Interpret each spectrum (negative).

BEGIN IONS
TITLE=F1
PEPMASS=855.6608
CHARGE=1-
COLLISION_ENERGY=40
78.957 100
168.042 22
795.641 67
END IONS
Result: sphingomyelin; SM 42:3;O2; C47H91N2O6P; [M+HCOO]-. RT = 12.1 min

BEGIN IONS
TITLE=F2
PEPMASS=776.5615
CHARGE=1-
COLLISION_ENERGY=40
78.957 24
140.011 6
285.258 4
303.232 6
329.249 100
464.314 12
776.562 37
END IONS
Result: Fragment formulas: 464.314 C23H47NO6P-, 329.249 C22H33O2-, 303.232 C20H31O2-. C45H79NO7P-; most likely C45H80NO7P as [M-H]-. No structure assigned. RT = 11.5 min

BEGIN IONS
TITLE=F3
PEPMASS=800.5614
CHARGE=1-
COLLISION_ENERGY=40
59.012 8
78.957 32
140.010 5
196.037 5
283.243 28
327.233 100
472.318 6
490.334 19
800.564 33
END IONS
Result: Fragments: 490.334 C32H44NO3-, 327.233 C22H31O2-, 283.243 C21H31-. [M-H]- of PE O-42:8, C47H80NO7P. RT = 10.8 min

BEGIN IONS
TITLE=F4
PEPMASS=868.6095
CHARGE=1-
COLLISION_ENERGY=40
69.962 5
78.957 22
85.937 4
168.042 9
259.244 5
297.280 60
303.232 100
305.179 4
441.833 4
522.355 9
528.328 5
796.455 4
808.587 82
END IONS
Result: Main product ions: 808.587 C46H83NO8P-, 303.232 C20H31O2-, 297.280 C19H37O2-, 168.042 C4H11NO4P-. PC 19:0_20:4, C47H86NO8P, [M+HCOO]-; phosphatidylcholine by its class-specific fragments. RT = 11.0 min

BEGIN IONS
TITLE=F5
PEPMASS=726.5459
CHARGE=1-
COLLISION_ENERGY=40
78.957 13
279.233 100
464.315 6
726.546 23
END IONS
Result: Fragments: 464.315 C23H47NO6P-, 279.233 C18H31O2-. C41H77NO7P-; most likely C41H78NO7P as [M-H]-. No structure assigned. RT = 12.0 min

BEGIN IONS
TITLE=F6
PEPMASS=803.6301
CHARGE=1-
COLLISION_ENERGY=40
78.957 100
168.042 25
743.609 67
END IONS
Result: Fragments are those of a sphingomyelin. Mass fits SM 38:1;O2, C43H87N2O6P, as [M+HCOO]-. RT = 11.7 min

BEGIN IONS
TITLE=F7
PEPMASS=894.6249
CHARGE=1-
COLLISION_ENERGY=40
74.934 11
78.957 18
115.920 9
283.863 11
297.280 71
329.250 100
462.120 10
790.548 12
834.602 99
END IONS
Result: Fragments: 834.602 C48H85NO8P-, 297.280 C19H37O2-. Level 3: PC 19:0_22:5 | C49H88NO8P | [M+HCOO]-. RT = 10.9 min

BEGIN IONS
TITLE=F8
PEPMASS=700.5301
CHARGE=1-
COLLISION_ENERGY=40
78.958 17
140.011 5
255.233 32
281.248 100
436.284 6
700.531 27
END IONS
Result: Assigned ions: 436.284 C21H43NO6P-, 281.248 C18H33O2-, 255.233 C16H31O2-. C39H75NO7P-; most likely C39H76NO7P as [M-H]-. No structure assigned. Class: Glycerophospholipids. RT = 11.4 min

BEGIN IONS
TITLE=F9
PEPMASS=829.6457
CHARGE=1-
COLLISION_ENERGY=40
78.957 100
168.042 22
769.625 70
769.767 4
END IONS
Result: [M+HCOO]- of SM 40:2;O2, C45H89N2O6P (rule-based lipid annotation). RT = 11.5 min

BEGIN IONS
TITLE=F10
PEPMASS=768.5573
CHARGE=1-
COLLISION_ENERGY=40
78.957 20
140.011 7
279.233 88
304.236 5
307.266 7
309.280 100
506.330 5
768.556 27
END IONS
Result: Fragment formulas: 309.280 C20H37O2-, 279.233 C18H31O2-, 140.011 C2H7NO4P-. Fragments are those of a phosphatidylethanolamine. Mass fits PE 18:2_20:1, C43H80NO8P, as [M-H]-. Double-bond positions are not determined. RT = 10.7 min

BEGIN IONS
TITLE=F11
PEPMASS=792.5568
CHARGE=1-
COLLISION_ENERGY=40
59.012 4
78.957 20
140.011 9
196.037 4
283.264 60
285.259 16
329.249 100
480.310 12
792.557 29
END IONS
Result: Assigned ions: 329.249 C22H33O2-, 283.264 C18H35O2-. phosphatidylethanolamine; PE 18:0_22:5; C45H80NO8P; [M-H]-. RT = 11.3 min

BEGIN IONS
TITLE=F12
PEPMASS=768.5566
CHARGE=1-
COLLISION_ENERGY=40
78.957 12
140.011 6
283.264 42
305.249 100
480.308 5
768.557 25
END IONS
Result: Fragment formulas: 480.308 C23H47NO7P-, 305.249 C20H33O2-, 283.264 C18H35O2-. PE 18:0_20:3, C43H80NO8P, [M-H]-; phosphatidylethanolamine by its class-specific fragments. RT = 11.4 min

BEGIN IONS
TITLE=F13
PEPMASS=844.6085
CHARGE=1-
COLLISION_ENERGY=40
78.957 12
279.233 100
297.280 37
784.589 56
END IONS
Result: Assigned ions: 297.280 C19H37O2-, 279.233 C18H31O2-. Level 3: PC 18:2_19:0 | C45H86NO8P | [M+HCOO]-. RT = 11.4 min

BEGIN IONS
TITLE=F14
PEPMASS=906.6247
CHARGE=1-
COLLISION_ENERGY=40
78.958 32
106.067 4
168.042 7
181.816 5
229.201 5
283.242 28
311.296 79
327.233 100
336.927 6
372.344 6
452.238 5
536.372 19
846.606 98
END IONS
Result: PC 20:0_22:6, C50H88NO8P, [M+HCOO]-; phosphatidylcholine by its class-specific fragments. RT = 11.7 min

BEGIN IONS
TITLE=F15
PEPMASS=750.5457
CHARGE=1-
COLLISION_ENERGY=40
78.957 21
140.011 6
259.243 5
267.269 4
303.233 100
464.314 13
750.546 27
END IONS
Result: Assigned ions: 464.314 C23H47NO6P-, 303.233 C20H31O2-. C43H77NO7P-; most likely C43H78NO7P as [M-H]-. No structure assigned. RT = 11.6 min

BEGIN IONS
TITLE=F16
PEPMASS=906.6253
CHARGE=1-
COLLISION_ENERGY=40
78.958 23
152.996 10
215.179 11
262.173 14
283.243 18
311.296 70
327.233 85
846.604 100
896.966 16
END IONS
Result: Main product ions: 327.233 C22H31O2-, 311.296 C20H39O2-, 283.243 C21H31-, 215.179 C16H23-. Level 3: PC 20:0_22:6 | C50H88NO8P | [M+HCOO]-. RT = 11.1 min

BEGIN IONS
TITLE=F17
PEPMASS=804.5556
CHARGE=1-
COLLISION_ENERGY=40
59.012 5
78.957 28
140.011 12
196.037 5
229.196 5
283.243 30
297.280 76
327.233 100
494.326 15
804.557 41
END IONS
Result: Peaks explained: 327.233 C22H31O2-, 297.280 C19H37O2-, 283.243 C21H31-, 140.011 C2H7NO4P-. phosphatidylethanolamine; PE 19:0_22:6; C46H80NO8P; [M-H]-. RT = 10.7 min

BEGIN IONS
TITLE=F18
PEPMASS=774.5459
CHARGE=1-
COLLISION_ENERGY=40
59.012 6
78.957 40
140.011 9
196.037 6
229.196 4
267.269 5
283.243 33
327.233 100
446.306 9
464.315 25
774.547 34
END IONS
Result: Fragment formulas: 464.315 C23H47NO6P-, 327.233 C22H31O2-, 283.243 C21H31-, 196.037 C5H11NO5P-. The ion is C45H77NO7P-. RT = 10.8 min

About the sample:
Organism or sample type: Mus musculus
Instrument: Thermo Q Exactive Plus Orbitrap
Preparation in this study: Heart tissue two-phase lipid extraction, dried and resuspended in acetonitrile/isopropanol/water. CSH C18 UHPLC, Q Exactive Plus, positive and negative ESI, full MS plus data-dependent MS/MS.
Run details: treatment: sham surgery (control); time: 2 weeks post-surgery; material: heart; method: negative ion mode, reversed phase C18; genotype: Fgf21 floxed control (wild type)
Study: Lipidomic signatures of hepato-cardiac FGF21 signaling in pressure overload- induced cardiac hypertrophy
